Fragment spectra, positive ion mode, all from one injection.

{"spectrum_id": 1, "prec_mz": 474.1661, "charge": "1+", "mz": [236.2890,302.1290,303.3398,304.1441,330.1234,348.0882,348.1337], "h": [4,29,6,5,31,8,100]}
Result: Not annotated. Observed at 225 s.

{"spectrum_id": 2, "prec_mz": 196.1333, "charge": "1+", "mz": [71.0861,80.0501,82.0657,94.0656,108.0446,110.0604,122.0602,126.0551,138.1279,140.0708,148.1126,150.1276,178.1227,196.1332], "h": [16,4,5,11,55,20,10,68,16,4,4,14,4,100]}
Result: Ion formula C11H18NO2+; adduct and structure open. Confidence 1.00. Observed at 222 s.
Annotated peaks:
- 196.1332: C11H18NO2+ (precursor)
- 178.1227: C11H16NO+ (H2O lost)
- 150.1276: C10H16N+ (CH2O2 lost)
- 148.1126: C10H14N+ (CH4O2 lost)
- 140.0708: C7H10NO2+ (C4H8 lost)
- 138.1279: C9H16N+ (C2H2O2 lost)
- 126.0551: C6H8NO2+ (C5H10 lost)
- 122.0602: C7H8NO+ (C4H10O lost)
- 110.0604: C6H8NO+ (C5H10O lost)
- 108.0446: C6H6NO+ (C5H12O lost)
- 94.0656: C6H8N+
- 82.0657: C5H8N+
- 80.0501: C5H6N+
- 71.0861: C5H11+

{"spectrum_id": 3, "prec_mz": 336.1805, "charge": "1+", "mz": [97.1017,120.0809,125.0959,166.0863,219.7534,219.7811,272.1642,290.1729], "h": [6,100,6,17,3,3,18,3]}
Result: C18H26NO5+; most likely C18H25NO5 as [M+H]+. No structure assigned. Confidence 0.99. Observed at 226 s.
Possible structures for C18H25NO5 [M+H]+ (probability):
- 9-[[(1S)-1-carboxy-2-phenylethyl]amino]-9-oxononanoic acid, O=C(O)CCCCCCCC(=O)NC(Cc1ccccc1)C(=O)O (in silico) (0.21)
- something else (0.79)
Annotated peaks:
- 272.1642: C17H22NO2+ (CH2O2 + H2O lost)
- 166.0863: C9H12NO2+
- 125.0959: C8H13O+
- 120.0809: C8H10N+
- 97.1017: C7H13+

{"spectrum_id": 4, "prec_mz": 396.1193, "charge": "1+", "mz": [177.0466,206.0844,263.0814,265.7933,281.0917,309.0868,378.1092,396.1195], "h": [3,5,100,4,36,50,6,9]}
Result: C20H18N3O6+; most likely C20H17N3O6 as [M+H]+. No structure assigned. Confidence 0.94. Observed at 221 s.
Possible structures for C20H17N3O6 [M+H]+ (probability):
- O=C(NC(CO)C(=O)O)c1cc2c([nH]c3ccccc32)c(-c2ccc(CO)o2)n1 (in silico) (0.20)
- something else (0.80)
Annotated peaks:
- 396.1195: C20H18N3O6+ (precursor)
- 378.1092: C20H16N3O5+ (H2O lost)
- 309.0868: C17H13N2O4+ (C3H5NO2 lost)
- 263.0814: C16H11N2O2+

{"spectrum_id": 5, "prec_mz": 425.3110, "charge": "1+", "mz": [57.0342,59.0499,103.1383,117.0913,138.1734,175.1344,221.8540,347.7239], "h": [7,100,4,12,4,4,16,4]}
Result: Best structure, with high confidence: PPG (7), CC(O)COC(C)COC(C)COC(C)COC(C)COC(C)COC(C)CO (C21H44O8, [M+H]+). Class: Organooxygen compounds. Confidence 0.95. Observed at 222 s.
Possible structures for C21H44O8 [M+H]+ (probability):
- PPG (7), CC(O)COC(C)COC(C)COC(C)COC(C)COC(C)COC(C)CO (0.95)
- something else (0.05)
Annotated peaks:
- 117.0913: C6H13O2+
- 59.0499: C3H7O+
- 57.0342: C3H5O+

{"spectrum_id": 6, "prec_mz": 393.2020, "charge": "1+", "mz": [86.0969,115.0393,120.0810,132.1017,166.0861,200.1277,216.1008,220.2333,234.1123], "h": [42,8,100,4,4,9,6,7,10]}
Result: C20H29N2O6+; most likely C20H28N2O6 as [M+H]+. No structure assigned. Class: Carboxylic acids and derivatives. Confidence 0.98. Observed at 223 s.
Possible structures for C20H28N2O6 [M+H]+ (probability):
- CC(C)CC(NC(=O)C(Cc1ccccc1)NC(=O)CCCC(=O)O)C(=O)O (in silico) (0.16)
- something else (0.84)
Annotated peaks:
- 234.1123: C13H16NO3+
- 200.1277: C10H18NO3+
- 166.0861: C9H12NO2+
- 120.0810: C8H10N+
- 115.0393: C5H7O3+
- 86.0969: C5H12N+

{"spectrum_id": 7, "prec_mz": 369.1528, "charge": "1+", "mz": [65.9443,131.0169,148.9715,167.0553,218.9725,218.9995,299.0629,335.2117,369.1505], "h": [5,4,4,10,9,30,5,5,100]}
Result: Unassigned. Observed at 223 s.

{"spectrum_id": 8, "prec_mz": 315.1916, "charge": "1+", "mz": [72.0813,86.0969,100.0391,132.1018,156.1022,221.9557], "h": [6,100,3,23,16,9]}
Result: C15H27N2O5+; most likely C15H26N2O5 as [M+H]+. No structure assigned. Confidence 0.97. Observed at 223 s.
Annotated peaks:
- 156.1022: C8H14NO2+
- 132.1018: C6H14NO2+
- 86.0969: C5H12N+
- 72.0813: C4H10N+

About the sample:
Listed for the study as a whole: Botrytis cinerea, Bacillus subtilis
Mass spectrometer: Q Exactive HF
Study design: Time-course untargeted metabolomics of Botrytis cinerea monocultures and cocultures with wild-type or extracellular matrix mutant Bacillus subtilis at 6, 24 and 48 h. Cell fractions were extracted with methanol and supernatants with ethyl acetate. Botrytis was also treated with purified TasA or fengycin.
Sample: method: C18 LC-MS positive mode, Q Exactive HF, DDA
Study: Botrytis-Bacillus - Interaction
Accession: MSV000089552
